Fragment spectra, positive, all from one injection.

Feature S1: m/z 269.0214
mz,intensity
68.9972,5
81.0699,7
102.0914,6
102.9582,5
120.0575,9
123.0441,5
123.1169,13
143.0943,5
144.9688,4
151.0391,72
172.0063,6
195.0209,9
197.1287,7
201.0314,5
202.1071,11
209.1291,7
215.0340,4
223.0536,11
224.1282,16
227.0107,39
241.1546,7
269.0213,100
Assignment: Ion C12H10ClO5+, likely [M+H]+ of C12H9ClO5; structure open. tR 189 s.
Peaks:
- 269.0213 = C12H10ClO5+ precursor
- 227.0107 = C10H8ClO4+ loss of C2H2O
- 215.0340 = C12H7O4+ loss of H3ClO
- 195.0209 = C10H8ClO2+ loss of C2H2O3
- 151.0391 = C8H7O3+ loss of C4H3ClO2
- 144.9688 = C5H2ClO3+ loss of C7H8O2
- 123.0441 = C7H7O2+ loss of C5H3ClO3
- 120.0575 = C8H8O+•
- 102.9582 = C3ClO2+ loss of C9H10O3
- 68.9972 = C3HO2+

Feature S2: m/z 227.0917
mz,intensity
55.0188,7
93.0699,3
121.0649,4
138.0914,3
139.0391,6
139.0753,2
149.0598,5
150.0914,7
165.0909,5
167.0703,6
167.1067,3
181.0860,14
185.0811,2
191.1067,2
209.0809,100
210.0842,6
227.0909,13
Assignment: Ion C11H15O5+, likely [M+H]+ of C11H14O5; structure open. Class: Pyrans. tR 190 s.
Peaks:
- 227.0909 = C11H15O5+ precursor
- 209.0809 = C11H13O4+ loss of H2O
- 181.0860 = C10H13O3+ loss of CH2O2
- 167.0703 = C9H11O3+ loss of C2H4O2
- 165.0909 = C10H13O2+ loss of CH2O3
- 149.0598 = C9H9O2+ loss of C2H6O3
- 139.0391 = C7H7O3+ loss of C4H8O2
- 55.0188 = C3H3O+ loss of C8H12O4

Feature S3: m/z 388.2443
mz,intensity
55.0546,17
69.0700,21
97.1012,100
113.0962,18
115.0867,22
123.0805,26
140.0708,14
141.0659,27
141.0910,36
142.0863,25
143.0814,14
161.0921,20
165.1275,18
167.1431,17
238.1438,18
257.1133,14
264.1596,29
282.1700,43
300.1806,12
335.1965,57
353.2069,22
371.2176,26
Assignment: Ion C18H34N3O6+, likely [M+NH4]+ of C18H30N2O6; structure open. tR 190 s.
Peaks:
- 371.2176 = C18H31N2O6+ loss of NH3
- 353.2069 = C18H29N2O5+ loss of H2O + NH3
- 335.1965 = C18H27N2O4+ loss of 2 H2O + NH3
- 300.1806 = C15H26NO5+ loss of C3H8N2O
- 282.1700 = C15H24NO4+ loss of C3H10N2O2
- 264.1596 = C15H22NO3+ loss of C3H12N2O3
- 257.1133 = C11H17N2O5+ loss of C7H17NO
- 238.1438 = C13H20NO3+ loss of C5H14N2O3
- 167.1431 = C11H19O+
- 165.1275 = C11H17O+
- 161.0921 = C6H13N2O3+
- 143.0814 = C6H11N2O2+
- 142.0863 = C7H12NO2+
- 141.0910 = C8H13O2+
- 141.0659 = C6H9N2O2+
- 140.0708 = C7H10NO2+
- 123.0805 = C8H11O+
- 115.0867 = C5H11N2O+
- 113.0962 = C7H13O+
- 97.1012 = C7H13+
- 69.0700 = C5H9+
- 55.0546 = C4H7+

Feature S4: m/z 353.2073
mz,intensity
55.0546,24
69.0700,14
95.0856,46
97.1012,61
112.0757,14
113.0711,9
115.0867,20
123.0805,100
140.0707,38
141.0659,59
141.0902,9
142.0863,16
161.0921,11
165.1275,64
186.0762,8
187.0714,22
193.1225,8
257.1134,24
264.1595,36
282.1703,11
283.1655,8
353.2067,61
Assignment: Composition C18H29N2O5+; not identified further. tR 190 s.
Peaks:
- 353.2067 = C18H29N2O5+ precursor
- 283.1655 = C14H23N2O4+ loss of C4H6O
- 282.1703 = C15H24NO4+ loss of C3H5NO
- 264.1595 = C15H22NO3+ loss of C3H7NO2
- 257.1134 = C11H17N2O5+ loss of C7H12
- 193.1225 = C12H17O2+ loss of C6H12N2O3
- 187.0714 = C7H11N2O4+ loss of C11H18O
- 186.0762 = C8H12NO4+ loss of C10H17NO
- 165.1275 = C11H17O+ loss of C7H12N2O4
- 161.0921 = C6H13N2O3+ loss of C12H16O2
- 142.0863 = C7H12NO2+
- 141.0902 = C8H13O2+
- 141.0659 = C6H9N2O2+
- 140.0707 = C7H10NO2+
- 123.0805 = C8H11O+
- 115.0867 = C5H11N2O+
- 113.0711 = C5H9N2O+
- 112.0757 = C6H10NO+
- 97.1012 = C7H13+
- 95.0856 = C7H11+
- 69.0700 = C5H9+
- 55.0546 = C4H7+

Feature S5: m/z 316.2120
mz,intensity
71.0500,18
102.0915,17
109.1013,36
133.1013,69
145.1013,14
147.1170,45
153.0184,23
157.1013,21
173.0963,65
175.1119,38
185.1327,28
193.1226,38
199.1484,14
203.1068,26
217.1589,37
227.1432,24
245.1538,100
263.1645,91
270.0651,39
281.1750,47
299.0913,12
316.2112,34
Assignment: Ion C16H30NO5+, likely [M+NH4]+ of C16H26O5; structure open. tR 192 s.
Peaks:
- 316.2112 = C16H30NO5+ precursor
- 281.1750 = C16H25O4+ loss of H2O + NH3
- 263.1645 = C16H23O3+ loss of 2 H2O + NH3
- 245.1538 = C16H21O2+ loss of H9NO3
- 227.1432 = C16H19O+ loss of H11NO4
- 217.1589 = C15H21O+ loss of CH9NO4
- 203.1068 = C13H15O2+ loss of C3H15NO3
- 199.1484 = C15H19+ loss of CH11NO5
- 185.1327 = C14H17+ loss of C2H13NO5
- 173.0963 = C12H13O+ loss of C4H17NO4
- 157.1013 = C12H13+ loss of C4H17NO5
- 153.0184 = C7H5O4+ loss of C9H25NO
- 147.1170 = C11H15+ loss of C5H15NO5
- 145.1013 = C11H13+ loss of C5H17NO5
- 133.1013 = C10H13+ loss of C6H17NO5
- 109.1013 = C8H13+
- 71.0500 = C4H7O+

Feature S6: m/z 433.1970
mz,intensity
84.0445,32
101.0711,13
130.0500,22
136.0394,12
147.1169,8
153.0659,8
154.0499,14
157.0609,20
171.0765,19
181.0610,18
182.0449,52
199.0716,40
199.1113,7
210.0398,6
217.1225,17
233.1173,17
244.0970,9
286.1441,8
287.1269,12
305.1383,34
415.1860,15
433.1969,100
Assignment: Ion C22H29N2O7+, likely [M+H]+ of C22H28N2O7; structure open. Class: Carboxylic acids and derivatives. tR 192 s.
Peaks:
- 433.1969 = C22H29N2O7+ precursor
- 415.1860 = C22H27N2O6+ loss of H2O
- 305.1383 = C17H21O5+ loss of C5H8N2O2
- 286.1441 = C17H20NO3+ loss of C5H9NO4
- 244.0970 = C14H14NO3+ loss of C8H15NO4
- 233.1173 = C14H17O3+
- 217.1225 = C14H17O2+
- 210.0398 = C9H8NO5+
- 199.1113 = C14H15O+
- 199.0716 = C8H11N2O4+
- 182.0449 = C8H8NO4+
- 181.0610 = C8H9N2O3+
- 171.0765 = C7H11N2O3+
- 157.0609 = C6H9N2O3+
- 154.0499 = C7H8NO3+
- 153.0659 = C7H9N2O2+
- 147.1169 = C11H15+
- 136.0394 = C7H6NO2+
- 130.0500 = C5H8NO3+
- 101.0711 = C4H9N2O+
- 84.0445 = C4H6NO+

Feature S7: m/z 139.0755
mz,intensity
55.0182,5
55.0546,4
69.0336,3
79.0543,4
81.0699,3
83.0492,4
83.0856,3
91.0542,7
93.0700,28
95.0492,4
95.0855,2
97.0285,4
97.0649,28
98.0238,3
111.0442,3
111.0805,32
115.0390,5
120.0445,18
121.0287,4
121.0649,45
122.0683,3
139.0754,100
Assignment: Composition C8H11O2+; not identified further. tR 193 s.
Peaks:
- 139.0754 = C8H11O2+ precursor
- 121.0649 = C8H9O+ loss of H2O
- 111.0805 = C7H11O+ loss of CO
- 111.0442 = C6H7O2+ loss of C2H4
- 97.0649 = C6H9O+ loss of C2H2O
- 97.0285 = C5H5O2+ loss of C3H6
- 95.0855 = C7H11+ loss of CO2
- 95.0492 = C6H7O+ loss of C2H4O
- 93.0700 = C7H9+ loss of CH2O2
- 91.0542 = C7H7+ loss of CH4O2
- 83.0856 = C6H11+ loss of C2O2
- 83.0492 = C5H7O+ loss of C3H4O
- 81.0699 = C6H9+ loss of C2H2O2
- 79.0543 = C6H7+ loss of C2H4O2
- 69.0336 = C4H5O+ loss of C4H6O
- 55.0546 = C4H7+ loss of C4H4O2
- 55.0182 = C3H3O+ loss of C5H8O

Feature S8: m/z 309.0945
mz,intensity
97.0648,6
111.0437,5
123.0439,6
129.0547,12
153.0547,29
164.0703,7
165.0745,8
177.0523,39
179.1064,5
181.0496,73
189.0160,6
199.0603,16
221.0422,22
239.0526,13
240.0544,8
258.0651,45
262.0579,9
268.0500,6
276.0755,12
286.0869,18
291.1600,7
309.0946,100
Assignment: Ion C13H18NaO7+, likely [M+Na]+ of C13H18O7; structure open. tR 193 s.
Peaks:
- 309.0946 = C13H18NaO7+ precursor
- 239.0526 = C9H12NaO6+ loss of C4H6O
- 221.0422 = C9H10NaO5+ loss of C4H8O2
- 199.0603 = C9H11O5+ loss of C4H7NaO2
- 189.0160 = C8H6NaO4+ loss of C5H12O3
- 181.0496 = C9H9O4+ loss of C4H9NaO3
- 179.1064 = C11H15O2+ loss of C2H3NaO5
- 177.0523 = C8H10NaO3+ loss of C5H8O4
- 153.0547 = C8H9O3+ loss of C5H9NaO4
- 129.0547 = C6H9O3+ loss of C7H9NaO4
- 123.0439 = C7H7O2+ loss of C6H11NaO5
- 111.0437 = C6H7O2+ loss of C7H11NaO5
- 97.0648 = C6H9O+

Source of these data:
Source: Alternaria
Acquired on: Q Exactive
Study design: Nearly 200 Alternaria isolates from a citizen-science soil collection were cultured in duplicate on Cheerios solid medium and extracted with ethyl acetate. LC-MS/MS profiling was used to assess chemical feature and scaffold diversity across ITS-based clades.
Extract: ethyl acetate
Material: fungal culture extract
Method: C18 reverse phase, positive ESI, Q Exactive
Time: 3 weeks
Data set: Chemical and Genetic Fungal Diversity
Keywords: LCMS, ALTERNARIA
